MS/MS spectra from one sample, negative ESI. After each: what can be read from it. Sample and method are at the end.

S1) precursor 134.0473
vs above 50% of base peak:
134.047 [C5H4N5- (precursor)]
s 20-50%:
107.036 [C4H3N4- (loss of HCN)]
m 5-20%:
92.025 [C4H2N3- (loss of CH2N2)]
w below 5%:
65.014 [C3HN2- (loss of C2H3N3)], 66.009, 68.025, 69.027, 80.965, 112.008, 116.921, 124.016
Adenine, Nc1nc[nH]c2ncnc1-2; C5H5N5, [M-H]-. No standard was run. RT = 40 s Energy setting: 35.
Structure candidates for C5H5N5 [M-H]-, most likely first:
Adenine, Nc1nc[nH]c2ncnc1-2, p=0.95
not listed, p=0.05

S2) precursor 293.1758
vs above 50% of base peak:
220.146 [C14H20O2-•], 221.154 [C14H21O2- (loss of C3H4O2)], 236.105 [C13H16O4-•]
s 20-50%:
214.913, 232.924, 274.880
m 5-20%:
61.988, 71.013 [C3H3O2-], 96.960, 136.089, 177.092 [C11H13O2- (loss of C6H12O2)], 192.115 [C12H16O2-•], 193.159 [C13H21O- (loss of C4H4O3)], 205.123 [C13H17O2- (loss of C4H8O2)], 293.177 [C17H25O4- (precursor)]
w below 5%:
59.014, 98.119, 101.880, 144.852, 188.967, 195.017, 218.093, 233.923, 249.185 [C16H25O2- (loss of CO2)], 275.880
Composition C17H25O4-; not identified further. RT = 43 s Energy setting: 35.

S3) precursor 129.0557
vs above 50% of base peak:
57.034 [C3H5O- (loss of C3H4O2)], 59.014 [C2H3O2- (loss of C4H6O)], 60.009, 83.050 [C5H7O- (loss of CH2O2)], 85.029 [C4H5O2- (loss of C2H4O)], 129.055 [C6H9O3- (precursor)]
s 20-50%:
85.066 [C5H9O- (loss of CO2)], 111.045 [C6H7O2- (loss of H2O)]
m 5-20%:
50.074, 55.019 [C3H3O- (loss of C3H6O2)], 58.030, 66.913, 73.029 [C3H5O2- (loss of C3H4O)], 73.040, 76.111, 76.975, 81.034 [C5H5O- (loss of CH4O2)], 87.009 [C3H3O3- (loss of C3H6)], 90.915, 101.024 [C4H5O3- (loss of C2H4)]
Composition C6H9O3-; not identified further. RT = 43 s Energy setting: 35.

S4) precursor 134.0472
vs above 50% of base peak:
134.047 [C5H4N5- (precursor)]
s 20-50%:
107.036 [C4H3N4- (loss of HCN)]
m 5-20%:
92.025 [C4H2N3- (loss of CH2N2)]
w below 5%:
65.014 [C3HN2- (loss of C2H3N3)], 68.025, 79.015, 79.934, 80.965, 101.934, 103.900, 116.921
Adenine, Nc1nc[nH]c2ncnc1-2; C5H5N5, [M-H]-. No standard was run. RT = 46 s Energy setting: 35.
Structure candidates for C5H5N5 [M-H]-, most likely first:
Adenine, Nc1nc[nH]c2ncnc1-2, p=0.95
not listed, p=0.05

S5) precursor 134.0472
vs above 50% of base peak:
134.047 [C5H4N5- (precursor)]
s 20-50%:
107.036 [C4H3N4- (loss of HCN)]
m 5-20%:
92.025 [C4H2N3- (loss of CH2N2)]
w below 5%:
65.014 [C3HN2- (loss of C2H3N3)], 68.025, 80.965, 116.920
Adenine, Nc1nc[nH]c2ncnc1-2; C5H5N5, [M-H]-. No standard was run. RT = 51 s Energy setting: 35.
Structure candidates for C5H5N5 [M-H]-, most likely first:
Adenine, Nc1nc[nH]c2ncnc1-2, p=0.95
not listed, p=0.05

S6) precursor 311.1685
vs above 50% of base peak:
183.012 [C8H7O3S- (loss of C9H20)], 311.168 [C17H27O3S- (precursor)]
m 5-20%:
149.097 [C10H13O- (loss of C7H14O2S)]
w below 5%:
79.957, 98.956, 119.050, 170.004, 184.020, 197.028, 225.059, 232.925, 239.075, 247.206, 274.880
Composition C17H27O3S-; not identified further. Likely class: Benzene and substituted derivatives. RT = 53 s Energy setting: 35.

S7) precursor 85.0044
vs above 50% of base peak:
85.004 [C2HN2O2- (precursor)]
m 5-20%:
57.993 [CNO2- (loss of HCN)]
w below 5%:
68.001 [C2N2O-•], 72.103
Ion C2HN2O2-, likely [M-H]- of C2H2N2O2; structure open. RT = 59 s Energy setting: 35.
Structure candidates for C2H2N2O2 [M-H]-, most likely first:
1-cyano-N-hydroxyformamide, N#CC(=O)NO, p=0.30
Furoxan, [O-][n+]1ccno1, p=0.09
not listed, p=0.61

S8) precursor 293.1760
vs above 50% of base peak:
220.146 [C14H20O2-•], 221.154 [C14H21O2- (loss of C3H4O2)], 236.105 [C13H16O4-•]
s 20-50%:
96.960, 193.159 [C13H21O- (loss of C4H4O3)], 293.177 [C17H25O4- (precursor)]
m 5-20%:
79.957, 136.089, 192.115 [C12H16O2-•], 249.185 [C16H25O2- (loss of CO2)]
w below 5%:
59.014, 61.988, 71.013 [C3H3O2-], 80.965, 81.953, 110.859, 120.102, 123.001, 148.053, 169.159, 177.092 [C11H13O2- (loss of C6H12O2)], 184.937, 185.799, 202.256, 205.123 [C13H17O2- (loss of C4H8O2)], 218.094, 230.985
Precursor ion composition C17H25O4-; no structure assigned. RT = 59 s Energy setting: 35.

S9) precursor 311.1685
vs above 50% of base peak:
311.168 [C17H27O3S- (precursor)]
s 20-50%:
183.012 [C8H7O3S- (loss of C9H20)]
m 5-20%:
184.020 [C8H8O3S-•], 293.212
w below 5%:
59.014, 79.957, 83.050, 149.097, 170.004, 197.027 [C9H9O3S- (loss of C8H18)], 198.035, 223.206 [C15H27O- (loss of C2O2S)], 239.075, 267.196, 267.233
Ion C17H27O3S-, likely [M-H]- of C17H28O3S; structure open. RT = 61 s Energy setting: 35.
Structure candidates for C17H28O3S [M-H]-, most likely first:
4-undecan-3-ylbenzenesulfonic acid, CCCCCCCCC(CC)c1ccc(S(=O)(=O)O)cc1, p=0.13
4-undecan-6-ylbenzenesulfonic acid, CCCCCC(CCCCC)c1ccc(S(=O)(=O)O)cc1, p=0.11
C11-LAS, CCCCCCC(CCCC)c1ccc(S(=O)(=O)O)cc1, p=0.07
4-undecan-2-ylbenzenesulfonic acid, CCCCCCCCCC(C)c1ccc(S(=O)(=O)O)cc1, p=0.07
not listed, p=0.62

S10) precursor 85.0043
vs above 50% of base peak:
85.004 [C2HN2O2- (precursor)]
m 5-20%:
57.993 [CNO2- (loss of HCN)]
w below 5%:
59.032, 66.046, 68.001 [C2N2O-•]
Ion C2HN2O2-, likely [M-H]- of C2H2N2O2; structure open. RT = 63 s Energy setting: 35.
Structure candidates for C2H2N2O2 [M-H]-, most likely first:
1-cyano-N-hydroxyformamide, N#CC(=O)NO, p=0.14
not listed, p=0.86

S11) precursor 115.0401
vs above 50% of base peak:
59.014 [C2H3O2- (loss of C3H4O)], 71.050 [C4H7O- (loss of CO2)], 97.931, 115.040 [C5H7O3- (precursor)]
s 20-50%:
71.014 [C3H3O2- (loss of C2H4O)]
m 5-20%:
68.995, 69.034 [C4H5O- (loss of CH2O2)], 87.056, 97.029 [C5H5O2- (loss of H2O)], 99.926
w below 5%:
56.024, 84.896
Composition C5H7O3-; not identified further. RT = 64 s Energy setting: 35.

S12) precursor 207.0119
vs above 50% of base peak:
143.050 [C10H7O- (loss of O2S)], 207.012 [C10H7O3S- (precursor)]
s 20-50%:
79.957
w below 5%:
59.014, 59.984, 61.988, 103.956, 115.055, 141.960, 153.844, 205.054
Ion C10H7O3S-, likely [M-H]- of C10H8O3S; structure open. RT = 74 s Energy setting: 35.
Structure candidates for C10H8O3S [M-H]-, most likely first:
2-Naphthalenesulfonic acid, O=S(=O)(O)c1ccc2ccccc2c1, p=0.30
1-naphthalenesulfonate, O=S(=O)(O)c1cccc2ccccc12, p=0.20
not listed, p=0.50

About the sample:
Organism: Homo sapiens
Instrument: Thermo Orbitrap Fusion Lumos Tribrid
Sample: material: pre-infusion CD19 CAR-T cells; clinical group: leukemia; method: HILIC negative mode; outcome: Short term responders; sample source: CAR-T cells
Data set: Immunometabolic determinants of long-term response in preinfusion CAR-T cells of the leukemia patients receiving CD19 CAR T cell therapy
